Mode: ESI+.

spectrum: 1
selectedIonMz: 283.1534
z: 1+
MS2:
57.0702, 0.09 "C4H9+"
69.0699, 0.08 "C5H9+"
81.0697, 0.16 "C6H9+"
89.0596, 1.00 "C4H9O2+"
93.0698, 0.08 "C7H9+"
95.0488, 0.07 "C6H7O+"
95.0854, 0.20 "C7H11+"
99.0439, 0.15 "C5H7O2+"
109.1013, 0.07 "C8H13+"
123.0805, 0.07 "C8H11O+"
133.0859, 0.56 "C6H13O3+"
205.1231, 0.06 "C13H17O2+ (C2H6O3 lost)"
239.1496, 0.20
265.1425, 0.27 "C15H21O4+ (H2O lost)"
265.1798, 0.07
265.2157, 0.06
266.0809, 0.16
283.1511, 0.36 "precursor"
Result: Ion C15H23O5+, likely [M+H]+ of C15H22O5; structure open. It comes off at 5.3 min.

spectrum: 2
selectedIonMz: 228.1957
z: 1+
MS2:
55.0545, 0.23 "C4H7+"
67.0543, 0.28 "C5H7+"
69.0699, 0.22 "C5H9+"
81.0698, 0.40 "C6H9+"
83.0854, 0.46 "C6H11+"
95.0854, 1.00 "C7H11+"
97.1011, 0.30 "C7H13+"
100.1120, 0.66 "C6H14N+"
109.1011, 0.72 "C8H13+"
119.0854, 0.16 "C9H11+"
133.1010, 0.23 "C10H13+ (C3H13NO2 lost)"
163.9401, 0.15
175.1480, 0.75 "C13H19+ (2 H2O + NH3 lost)"
181.9505, 0.16
186.9554, 0.19
193.1586, 0.37 "C13H21O+ (H2O + NH3 lost)"
211.1694, 0.17 "C13H23O2+ (NH3 lost)"
228.1956, 0.20 "precursor"
Result: The ion is C13H26NO2+. It comes off at 5.3 min.

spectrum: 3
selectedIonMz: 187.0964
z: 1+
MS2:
67.0544, 0.11 "C5H7+"
79.0543, 0.10 "C6H7+"
81.0698, 0.29 "C6H9+"
83.0854, 0.22 "C6H11+"
84.9597, 0.32
88.0215, 0.79
95.0854, 0.32 "C7H11+ (C2H4O4 lost)"
100.0756, 0.08
102.9703, 0.08
105.0699, 0.13 "C8H9+ (CH6O4 lost)"
123.0803, 1.00 "C8H11O+ (CH2O2 + H2O lost)"
123.1169, 0.09
126.0550, 0.08
141.0910, 0.29 "C8H13O2+ (CH2O2 lost)"
143.9968, 0.14
151.0753, 0.34 "C9H11O2+ (2 H2O lost)"
169.0857, 0.17 "C9H13O3+ (H2O lost)"
187.0959, 0.32 "precursor"
Result: Ion C9H15O4+, likely [M+H]+ of C9H14O4; structure open. It comes off at 5.4 min.

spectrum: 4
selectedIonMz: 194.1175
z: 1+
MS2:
58.0653, 0.12 "C3H8N+"
81.0698, 0.02 "C6H9+"
87.0439, 0.02 "C4H7O2+"
89.0596, 0.20
105.0697, 0.02 "C8H9+ (C3H7NO2 lost)"
111.9681, 0.05
125.0596, 0.04 "C7H9O2+ (C4H7N lost)"
129.9789, 0.04
133.0646, 0.02 "C9H9O+ (C2H7NO lost)"
133.0857, 0.06
135.0440, 0.36 "C8H7O2+ (C3H9N lost)"
149.0592, 0.03 "C9H9O2+ (C2H7N lost)"
152.9946, 0.02
153.0545, 0.07
153.0908, 0.03 "C9H13O2+ (C2H3N lost)"
161.0593, 0.03
170.9725, 0.04
194.1173, 1.00 "precursor"
Result: The ion is C11H16NO2+. It comes off at 5.4 min.
Structure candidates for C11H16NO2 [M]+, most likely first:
(4-carboxyphenyl)methyl-trimethylazanium, C[N+](C)(C)Cc1ccc(C(=O)O)cc1 0.15
something else 0.85

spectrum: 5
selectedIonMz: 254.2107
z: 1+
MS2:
57.0703, 0.21 "C4H9+"
67.0543, 0.28 "C5H7+"
69.0700, 0.31 "C5H9+"
81.0698, 0.60 "C6H9+"
83.0855, 0.15 "C6H11+"
87.0438, 0.45 "C4H7O2+"
93.0699, 0.15 "C7H9+"
95.0855, 1.00 "C7H11+"
97.1011, 0.13 "C7H13+"
107.0855, 0.23 "C8H11+"
109.1011, 0.68 "C8H13+"
121.1009, 0.33 "C9H13+"
123.1169, 0.13 "C9H15+"
135.1171, 0.27 "C10H15+"
149.1328, 0.13 "C11H17+"
201.1636, 0.13 "C15H21+ (2 H2O + NH3 lost)"
237.1844, 0.34 "C15H25O2+ (NH3 lost)"
254.2117, 0.33 "precursor"
Result: The ion is C15H28NO2+. It comes off at 5.4 min.

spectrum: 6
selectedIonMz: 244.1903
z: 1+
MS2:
55.0543, 0.04
57.0700, 0.08 "C4H9+"
71.0857, 0.04 "C5H11+"
81.0698, 0.14 "C6H9+"
83.0854, 0.12 "C6H11+"
95.0856, 0.16 "C7H11+"
97.1011, 0.10 "C7H13+"
107.0852, 0.03
109.1009, 0.04 "C8H13+"
123.0801, 0.08 "C8H11O+"
125.0956, 0.04
163.1481, 0.13 "C12H19+ (CH7NO3 lost)"
173.1319, 0.04
180.1740, 0.19 "C12H22N+ (CH2O2 + H2O lost)"
189.1116, 0.04
198.1856, 0.04
226.1800, 1.00 "C13H24NO2+ (H2O lost)"
227.1829, 0.05
Result: Ion C13H26NO3+, likely [M+H]+ of C13H25NO3; structure open. Likely class: Fatty Acyls. It comes off at 5.5 min.
Structure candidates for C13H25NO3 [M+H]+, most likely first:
13-amino-13-oxotridecanoic acid, NC(=O)CCCCCCCCCCCC(=O)O (in silico) 0.21
something else 0.79

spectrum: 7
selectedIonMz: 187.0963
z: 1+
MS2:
79.0543, 0.14 "C6H7+"
81.0698, 0.35 "C6H9+"
83.0854, 0.18 "C6H11+"
84.9595, 0.23
88.0215, 0.82
95.0853, 0.36 "C7H11+ (C2H4O4 lost)"
100.0756, 0.10
105.0699, 0.10 "C8H9+ (CH6O4 lost)"
123.0803, 1.00 "C8H11O+ (CH2O2 + H2O lost)"
123.1170, 0.09
125.9865, 0.09
126.0553, 0.09
141.0908, 0.28 "C8H13O2+ (CH2O2 lost)"
143.9964, 0.16
151.0751, 0.33 "C9H11O2+ (2 H2O lost)"
169.0859, 0.16 "C9H13O3+ (H2O lost)"
170.1171, 0.09
187.0956, 0.26 "precursor"
Result: Ion C9H15O4+, likely [M+H]+ of C9H14O4; structure open. It comes off at 5.6 min.

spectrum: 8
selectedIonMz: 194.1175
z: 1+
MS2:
58.0654, 0.12 "C3H8N+"
89.0596, 0.23
107.0852, 0.02 "C8H11+ (C3H5NO2 lost)"
111.9682, 0.06
125.0597, 0.03 "C7H9O2+ (C4H7N lost)"
129.9787, 0.05
130.9771, 0.02
133.0859, 0.05
135.0440, 0.30 "C8H7O2+ (C3H9N lost)"
135.0801, 0.02 "C9H11O+ (C2H5NO lost)"
138.0660, 0.02
141.9702, 0.02
149.0595, 0.02 "C9H9O2+ (C2H7N lost)"
152.9950, 0.02
153.0543, 0.06
153.0913, 0.03 "C9H13O2+ (C2H3N lost)"
170.9731, 0.03
194.1174, 1.00 "precursor"
Result: The ion is C11H16NO2+. It comes off at 5.6 min.
Structure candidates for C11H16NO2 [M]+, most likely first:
(4-carboxyphenyl)methyl-trimethylazanium, C[N+](C)(C)Cc1ccc(C(=O)O)cc1 0.15
something else 0.85

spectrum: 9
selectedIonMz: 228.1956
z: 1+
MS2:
67.0543, 0.28 "C5H7+"
69.0699, 0.24 "C5H9+"
81.0698, 0.44 "C6H9+"
83.0854, 0.55 "C6H11+"
95.0854, 1.00 "C7H11+"
97.1011, 0.35 "C7H13+"
100.1120, 0.65 "C6H14N+"
109.1011, 0.71 "C8H13+"
133.1011, 0.20 "C10H13+ (C3H13NO2 lost)"
163.9402, 0.22
163.9646, 0.30
175.1479, 0.90 "C13H19+ (2 H2O + NH3 lost)"
181.9510, 0.22
186.9561, 0.26
186.9805, 0.18
193.1585, 0.47 "C13H21O+ (H2O + NH3 lost)"
211.1696, 0.18 "C13H23O2+ (NH3 lost)"
228.1976, 0.20 "precursor"
Result: The ion is C13H26NO2+. It comes off at 5.7 min.

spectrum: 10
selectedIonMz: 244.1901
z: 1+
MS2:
69.0700, 0.05 "C5H9+"
81.0699, 0.20 "C6H9+"
83.0854, 0.16 "C6H11+"
95.0854, 0.23 "C7H11+"
97.0647, 0.05 "C6H9O+"
97.1012, 0.10 "C7H13+"
107.0857, 0.20 "C8H11+"
109.1012, 0.06 "C8H13+"
111.0802, 0.05 "C7H11O+"
121.1012, 0.11 "C9H13+"
125.0964, 0.05 "C8H13O+"
162.0071, 0.07
163.1482, 0.20 "C12H19+ (CH7NO3 lost)"
173.1322, 0.05 "C13H17+ (H9NO3 lost)"
180.1739, 0.29 "C12H22N+ (CH2O2 + H2O lost)"
198.1854, 0.05 "C12H24NO+ (CH2O2 lost)"
207.1389, 0.05
226.1798, 1.00 "C13H24NO2+ (H2O lost)"
Result: Ion C13H26NO3+, likely [M+H]+ of C13H25NO3; structure open. Likely class: Fatty Acyls. It comes off at 5.7 min.
Structure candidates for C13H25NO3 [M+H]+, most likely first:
13-amino-13-oxotridecanoic acid, NC(=O)CCCCCCCCCCCC(=O)O (in silico) 0.21
something else 0.79

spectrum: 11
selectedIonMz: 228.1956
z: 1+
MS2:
55.0545, 0.17 "C4H7+"
67.0542, 0.23 "C5H7+"
69.0699, 0.25 "C5H9+"
81.0698, 0.43 "C6H9+"
83.0854, 0.47 "C6H11+"
95.0855, 1.00 "C7H11+"
97.1011, 0.30 "C7H13+"
100.1120, 0.63 "C6H14N+"
109.1011, 0.66 "C8H13+"
133.1011, 0.20 "C10H13+ (C3H13NO2 lost)"
163.9404, 0.26
163.9647, 0.32
175.1479, 0.75 "C13H19+ (2 H2O + NH3 lost)"
181.9507, 0.23
186.9561, 0.22
186.9809, 0.21
193.1589, 0.38 "C13H21O+ (H2O + NH3 lost)"
228.1957, 0.19 "precursor"
Result: The ion is C13H26NO2+. It comes off at 5.8 min.

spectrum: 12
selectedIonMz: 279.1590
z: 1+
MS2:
57.0702, 0.11 "C4H9+"
59.0494, 0.03
69.0702, 0.02
71.0856, 0.08 "C5H11+"
80.9478, 0.15
81.0700, 0.03
87.0442, 0.03
91.0543, 0.02
95.0855, 0.03
99.0442, 0.02
105.0703, 0.02
117.0702, 0.02
149.0231, 1.00 "C8H5O3+"
150.0269, 0.03
167.0341, 0.07 "C8H7O4+"
219.0565, 0.03
225.0918, 0.03
279.1589, 0.03 "precursor"
Result: The ion is C16H23O4+. Likely class: Benzene and substituted derivatives. It comes off at 5.8 min.

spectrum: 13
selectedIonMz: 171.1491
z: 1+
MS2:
55.0545, 0.02
72.0443, 0.32 "C3H6NO+ (C6H13N lost)"
83.0854, 0.09 "C6H11+ (C3H8N2O lost)"
84.0443, 0.13 "C4H6NO+ (C5H13N lost)"
89.0709, 0.63 "C3H9N2O+ (C6H10 lost)"
97.0076, 0.04
100.1120, 0.03 "C6H14N+ (C3H5NO lost)"
107.0856, 0.02
120.0234, 0.02
125.0960, 0.02
125.9610, 0.02
130.0076, 0.04
130.0498, 0.21
130.9664, 0.04
148.0183, 0.07
148.9768, 0.12
153.0914, 0.02
171.1490, 1.00 "precursor"
Result: Ion C9H19N2O+, likely [M+H]+ of C9H18N2O; structure open. It comes off at 5.9 min.
Structure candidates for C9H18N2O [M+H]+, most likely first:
3-Cyclohexyl-1,1-dimethylurea, CN(C)C(=O)NC1CCCCC1 0.14
something else 0.86

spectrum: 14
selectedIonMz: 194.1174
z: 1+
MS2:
55.0544, 0.03 "C4H7+"
58.0654, 0.13 "C3H8N+"
89.0596, 0.26
95.0491, 0.07 "C6H7O+ (C5H9NO lost)"
111.9680, 0.05
112.9665, 0.05
125.0597, 0.04 "C7H9O2+ (C4H7N lost)"
129.9790, 0.04
133.0859, 0.06
135.0439, 0.40 "C8H7O2+ (C3H9N lost)"
135.0801, 0.04 "C9H11O+ (C2H5NO lost)"
149.0595, 0.04 "C9H9O2+ (C2H7N lost)"
153.0543, 0.07
153.0902, 0.04 "C9H13O2+ (C2H3N lost)"
161.0594, 0.03
167.0701, 0.15
170.9726, 0.04
194.1173, 1.00 "precursor"
Result: Ion C11H16NO2+, likely [M+H]+ of C11H15NO2; structure open. It comes off at 5.9 min.
Structure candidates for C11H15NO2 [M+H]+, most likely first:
CNC(C)Cc1cccc(C(=O)O)c1 (in silico) 0.08
4-[2-(methylamino)propyl]benzoic acid, CNC(C)Cc1ccc(C(=O)O)cc1 0.06
something else 0.86

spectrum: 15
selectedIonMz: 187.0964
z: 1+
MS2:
55.0545, 0.04 "C4H7+"
79.0542, 0.09 "C6H7+"
81.0697, 0.33 "C6H9+"
83.0852, 0.16 "C6H11+"
85.0649, 0.07 "C5H9O+"
88.0214, 0.74
95.0853, 0.27 "C7H11+ (C2H4O4 lost)"
100.0757, 0.07
105.0699, 0.11 "C8H9+ (CH6O4 lost)"
123.0802, 1.00 "C8H11O+ (CH2O2 + H2O lost)"
123.1167, 0.08
124.0834, 0.04
131.0855, 0.07
141.0909, 0.23 "C8H13O2+ (CH2O2 lost)"
145.1009, 0.08
151.0750, 0.26 "C9H11O2+ (2 H2O lost)"
169.0858, 0.12 "C9H13O3+ (H2O lost)"
187.0959, 0.23 "precursor"
Result: Ion C9H15O4+, likely [M+H]+ of C9H14O4; structure open. It comes off at 5.9 min.

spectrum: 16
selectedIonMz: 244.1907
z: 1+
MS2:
55.0547, 0.04 "C4H7+"
57.0701, 0.11 "C4H9+"
62.0602, 0.85 "C2H8NO+"
67.0544, 0.06 "C5H7+"
71.0856, 0.09 "C5H11+"
81.0699, 0.15 "C6H9+"
83.0855, 0.16 "C6H11+"
95.0854, 0.22 "C7H11+"
97.1012, 0.12 "C7H13+"
109.1012, 0.11 "C8H13+"
125.0960, 0.04 "C8H13O+"
163.1479, 0.15 "C12H19+ (CH7NO3 lost)"
173.1328, 0.05 "C13H17+ (H9NO3 lost)"
180.1744, 0.26 "C12H22N+ (CH2O2 + H2O lost)"
181.1586, 0.06 "C12H21O+ (CH5NO2 lost)"
226.1798, 1.00 "C13H24NO2+ (H2O lost)"
227.1820, 0.05
227.2012, 0.05
Result: Ion C13H26NO3+, likely [M+H]+ of C13H25NO3; structure open. It comes off at 5.9 min.

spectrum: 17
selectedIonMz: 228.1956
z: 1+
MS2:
55.0545, 0.18 "C4H7+"
67.0543, 0.28 "C5H7+"
69.0699, 0.20 "C5H9+"
81.0698, 0.49 "C6H9+"
83.0854, 0.52 "C6H11+"
95.0854, 1.00 "C7H11+"
97.1011, 0.40 "C7H13+"
100.1120, 0.69 "C6H14N+"
109.1011, 0.75 "C8H13+"
133.1010, 0.21 "C10H13+ (C3H13NO2 lost)"
163.9401, 0.25
163.9645, 0.41
175.1479, 0.75 "C13H19+ (2 H2O + NH3 lost)"
181.9504, 0.24
186.9559, 0.22
186.9807, 0.23
193.1586, 0.38 "C13H21O+ (H2O + NH3 lost)"
228.1958, 0.21 "precursor"
Result: The ion is C13H26NO2+. It comes off at 6.0 min.

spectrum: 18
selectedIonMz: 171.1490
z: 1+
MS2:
55.0545, 0.03 "C4H7+"
72.0444, 0.34 "C3H6NO+ (C6H13N lost)"
83.0854, 0.09 "C6H11+ (C3H8N2O lost)"
84.0443, 0.13 "C4H6NO+ (C5H13N lost)"
89.0708, 0.63 "C3H9N2O+ (C6H10 lost)"
90.0740, 0.02
97.0074, 0.02
100.1121, 0.03 "C6H14N+ (C3H5NO lost)"
107.0855, 0.02
120.0236, 0.02
125.9610, 0.02
130.0079, 0.03
130.0498, 0.24
130.9663, 0.03
148.0183, 0.07
148.9768, 0.11
153.0908, 0.02
171.1490, 1.00 "precursor"
Result: Ion C9H19N2O+, likely [M+H]+ of C9H18N2O; structure open. It comes off at 6.0 min.
Structure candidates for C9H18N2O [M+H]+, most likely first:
3-Cyclohexyl-1,1-dimethylurea, CN(C)C(=O)NC1CCCCC1 0.14
something else 0.86

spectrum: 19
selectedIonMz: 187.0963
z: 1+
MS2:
79.0542, 0.06 "C6H7+"
81.0698, 0.30 "C6H9+"
83.0852, 0.21 "C6H11+"
84.9596, 0.06
85.0650, 0.05 "C5H9O+"
88.0215, 0.81
95.0855, 0.30 "C7H11+ (C2H4O4 lost)"
100.0756, 0.09
105.0699, 0.12 "C8H9+ (CH6O4 lost)"
109.1010, 0.10 "C8H13+ (CH2O4 lost)"
123.0803, 1.00 "C8H11O+ (CH2O2 + H2O lost)"
123.1168, 0.13
126.0549, 0.10
141.0909, 0.21 "C8H13O2+ (CH2O2 lost)"
151.0751, 0.37 "C9H11O2+ (2 H2O lost)"
169.0858, 0.21 "C9H13O3+ (H2O lost)"
170.1179, 0.05
187.0960, 0.32 "precursor"
Result: Ion C9H15O4+, likely [M+H]+ of C9H14O4; structure open. It comes off at 6.1 min.

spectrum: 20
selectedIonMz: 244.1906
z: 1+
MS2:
57.0702, 0.03
62.0603, 0.08 "C2H8NO+"
69.0701, 0.04 "C5H9+"
81.0699, 0.14 "C6H9+"
83.0854, 0.09 "C6H11+"
95.0855, 0.12 "C7H11+"
97.1013, 0.10 "C7H13+"
107.0853, 0.04
111.0804, 0.05 "C7H11O+"
121.1011, 0.08 "C9H13+"
123.0803, 0.04 "C8H11O+"
125.0957, 0.05 "C8H13O+"
162.0068, 0.04
163.1479, 0.16 "C12H19+ (CH7NO3 lost)"
180.1744, 0.23 "C12H22N+ (CH2O2 + H2O lost)"
181.1588, 0.04 "C12H21O+ (CH5NO2 lost)"
198.1847, 0.07 "C12H24NO+ (CH2O2 lost)"
226.1800, 1.00 "C13H24NO2+ (H2O lost)"
Result: Ion C13H26NO3+, likely [M+H]+ of C13H25NO3; structure open. Likely class: Fatty Acyls. It comes off at 6.1 min.
Structure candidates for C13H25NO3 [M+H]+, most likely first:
13-amino-13-oxotridecanoic acid, NC(=O)CCCCCCCCCCCC(=O)O (in silico) 0.21
something else 0.79

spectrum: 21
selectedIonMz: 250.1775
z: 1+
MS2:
57.0701, 0.04 "C4H9+"
59.0494, 0.11 "C3H7O+"
81.0698, 0.01 "C6H9+"
95.0854, 0.02 "C7H11+"
107.0854, 0.02 "C8H11+"
109.0649, 0.01 "C7H9O+"
119.0858, 0.01 "C9H11+"
121.1015, 0.01 "C9H13+"
123.0804, 0.01 "C8H11O+"
149.0231, 0.09
149.0966, 0.01 "C10H13O+"
177.0546, 0.03
193.1219, 0.01
209.0783, 0.01
209.1545, 0.04
226.9549, 0.01
233.1158, 0.01
250.1781, 1.00 "precursor"
Result: The ion is C13H25NNaO2+. Another ion of the same compound would help confirm this. It comes off at 6.1 min.

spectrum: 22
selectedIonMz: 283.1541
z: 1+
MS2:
57.0702, 0.10 "C4H9+"
69.0698, 0.08 "C5H9+"
83.0854, 0.07 "C6H11+"
89.0596, 1.00 "C4H9O2+"
93.0699, 0.07 "C7H9+"
95.0850, 0.08 "C7H11+"
99.0438, 0.10 "C5H7O2+"
101.0598, 0.08 "C5H9O2+"
109.1009, 0.10 "C8H13+"
113.0602, 0.06 "C6H9O2+"
125.0595, 0.07 "C7H9O2+"
133.0858, 0.43 "C6H13O3+"
177.1117, 0.19 "C8H17O4+"
223.1308, 0.07
239.1480, 0.07
247.1326, 0.16 "C15H19O3+ (2 H2O lost)"
265.1429, 0.17 "C15H21O4+ (H2O lost)"
283.1519, 0.21 "precursor"
Result: Ion C15H23O5+, likely [M+H]+ of C15H22O5; structure open. It comes off at 6.1 min.

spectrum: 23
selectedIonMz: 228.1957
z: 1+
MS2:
67.0543, 0.29 "C5H7+"
69.0698, 0.19 "C5H9+"
81.0698, 0.41 "C6H9+"
83.0854, 0.46 "C6H11+"
95.0854, 1.00 "C7H11+"
97.1011, 0.31 "C7H13+"
100.1120, 0.56 "C6H14N+"
109.1011, 0.62 "C8H13+"
119.9751, 0.19
133.1011, 0.22 "C10H13+ (C3H13NO2 lost)"
163.9405, 0.24
163.9645, 0.42
175.1479, 0.74 "C13H19+ (2 H2O + NH3 lost)"
181.9506, 0.19
186.9560, 0.19
186.9805, 0.25
193.1585, 0.36 "C13H21O+ (H2O + NH3 lost)"
228.1957, 0.19 "precursor"
Result: The ion is C13H26NO2+. It comes off at 6.2 min.

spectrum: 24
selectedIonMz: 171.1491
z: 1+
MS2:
55.0545, 0.03 "C4H7+"
72.0443, 0.30 "C3H6NO+ (C6H13N lost)"
83.0854, 0.08 "C6H11+ (C3H8N2O lost)"
84.0443, 0.13 "C4H6NO+ (C5H13N lost)"
89.0708, 0.59 "C3H9N2O+ (C6H10 lost)"
97.0074, 0.02
100.1121, 0.02
107.0855, 0.01
125.0960, 0.01
125.9610, 0.02
130.0076, 0.02
130.0498, 0.24
130.1586, 0.02
130.9663, 0.03
148.0183, 0.05
148.9768, 0.09
153.0906, 0.02
171.1490, 1.00 "precursor"
Result: Ion C9H19N2O+, likely [M+H]+ of C9H18N2O; structure open. It comes off at 6.2 min.
Structure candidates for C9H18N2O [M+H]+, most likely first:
3-Cyclohexyl-1,1-dimethylurea, CN(C)C(=O)NC1CCCCC1 0.14
something else 0.86

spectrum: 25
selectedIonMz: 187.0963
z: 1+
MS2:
79.0543, 0.11 "C6H7+"
81.0698, 0.31 "C6H9+"
83.0854, 0.18 "C6H11+"
88.0215, 0.84
95.0854, 0.26 "C7H11+ (C2H4O4 lost)"
100.0757, 0.13
105.0701, 0.08 "C8H9+ (CH6O4 lost)"
116.9516, 0.05
123.0803, 1.00 "C8H11O+ (CH2O2 + H2O lost)"
123.1169, 0.10
124.0837, 0.04
126.0547, 0.07
127.0392, 0.04 "C6H7O3+ (C3H8O lost)"
141.0907, 0.19 "C8H13O2+ (CH2O2 lost)"
143.9971, 0.08
151.0753, 0.32 "C9H11O2+ (2 H2O lost)"
169.0864, 0.14 "C9H13O3+ (H2O lost)"
187.0961, 0.30 "precursor"
Result: Ion C9H15O4+, likely [M+H]+ of C9H14O4; structure open. It comes off at 6.2 min.

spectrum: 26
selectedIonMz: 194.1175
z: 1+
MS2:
57.0701, 0.05 "C4H9+"
58.0653, 0.12 "C3H8N+"
89.0596, 0.21
111.9683, 0.03
112.9666, 0.03
125.0595, 0.03 "C7H9O2+ (C4H7N lost)"
133.0858, 0.06
135.0439, 0.33 "C8H7O2+ (C3H9N lost)"
135.0801, 0.03 "C9H11O+ (C2H5NO lost)"
135.1166, 0.02 "C10H15+ (CHNO2 lost)"
139.1115, 0.17 "C9H15O+ (C2HNO lost)"
149.0593, 0.03 "C9H9O2+ (C2H7N lost)"
153.0543, 0.06
153.0911, 0.02 "C9H13O2+ (C2H3N lost)"
161.0596, 0.03
167.0699, 0.02
170.9731, 0.03
194.1173, 1.00 "precursor"
Result: Ion C11H16NO2+, likely [M+H]+ of C11H15NO2; structure open. It comes off at 6.3 min.
Structure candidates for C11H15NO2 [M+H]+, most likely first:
3,4-Methylenedioxy-N-methylamphetamine (MDMA), CNC(C)Cc1ccc2c(c1)OCO2 0.07
1,3-Benzodioxolylbutanamine, CCC(N)Cc1ccc2c(c1)OCO2 0.04
something else 0.89

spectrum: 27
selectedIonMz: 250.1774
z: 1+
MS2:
57.0701, 0.02 "C4H9+"
59.0494, 0.11 "C3H7O+"
64.0157, 0.01 "C2H3NNa+"
71.0494, 0.01 "C4H7O+"
95.0857, 0.01 "C7H11+"
109.0647, 0.01 "C7H9O+"
121.1008, 0.01 "C9H13+"
123.0805, 0.02 "C8H11O+"
123.1167, 0.01 "C9H15+"
133.1004, 0.01 "C10H13+"
149.0236, 0.03
153.0904, 0.01 "C9H13O2+ (C4H12NNa lost)"
191.1064, 0.02
193.1222, 0.02
209.0795, 0.02
209.1526, 0.01 "C13H21O2+ (H4NNa lost)"
226.9530, 0.01
250.1781, 1.00 "precursor"
Result: The ion is C13H25NNaO2+. Another ion of the same compound would help confirm this. It comes off at 6.3 min.

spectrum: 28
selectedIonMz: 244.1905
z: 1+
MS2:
62.0602, 0.05 "C2H8NO+"
69.0698, 0.05 "C5H9+"
81.0698, 0.18 "C6H9+"
83.0854, 0.10 "C6H11+"
85.0646, 0.05 "C5H9O+"
95.0855, 0.12 "C7H11+"
97.1010, 0.13 "C7H13+"
107.0854, 0.10 "C8H11+"
121.1012, 0.10 "C9H13+"
125.0959, 0.05 "C8H13O+"
163.1479, 0.23 "C12H19+ (CH7NO3 lost)"
173.1323, 0.05 "C13H17+ (H9NO3 lost)"
180.1744, 0.30 "C12H22N+ (CH2O2 + H2O lost)"
181.1585, 0.09 "C12H21O+ (CH5NO2 lost)"
189.1123, 0.05
198.1848, 0.05 "C12H24NO+ (CH2O2 lost)"
226.1799, 1.00 "C13H24NO2+ (H2O lost)"
227.1824, 0.09
Result: Ion C13H26NO3+, likely [M+H]+ of C13H25NO3; structure open. Likely class: Fatty Acyls. It comes off at 6.3 min.
Structure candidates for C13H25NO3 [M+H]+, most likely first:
13-amino-13-oxotridecanoic acid, NC(=O)CCCCCCCCCCCC(=O)O (in silico) 0.21
something else 0.79

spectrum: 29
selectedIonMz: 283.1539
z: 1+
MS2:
57.0700, 0.11 "C4H9+"
71.0854, 0.07 "C5H11+"
81.0697, 0.24 "C6H9+"
83.0854, 0.07 "C6H11+"
89.0595, 1.00 "C4H9O2+"
95.0854, 0.30 "C7H11+"
97.0648, 0.07 "C6H9O+"
99.0438, 0.21 "C5H7O2+"
101.0595, 0.10 "C5H9O2+"
107.0858, 0.08 "C8H11+"
109.1014, 0.10 "C8H13+"
121.1008, 0.10 "C9H13+"
133.0858, 0.59 "C6H13O3+"
134.0968, 0.07
239.1475, 0.10
243.1349, 0.79
247.1315, 0.08
265.1427, 0.31 "C15H21O4+ (H2O lost)"
Result: Ion C15H23O5+, likely [M+H]+ of C15H22O5; structure open. It comes off at 6.3 min.

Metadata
MS platform: Q Exactive
Study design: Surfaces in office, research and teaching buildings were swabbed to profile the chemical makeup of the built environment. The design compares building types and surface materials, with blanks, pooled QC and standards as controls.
Method: C18 positive ESI Q Exactive Plus
Run type: blank
Project: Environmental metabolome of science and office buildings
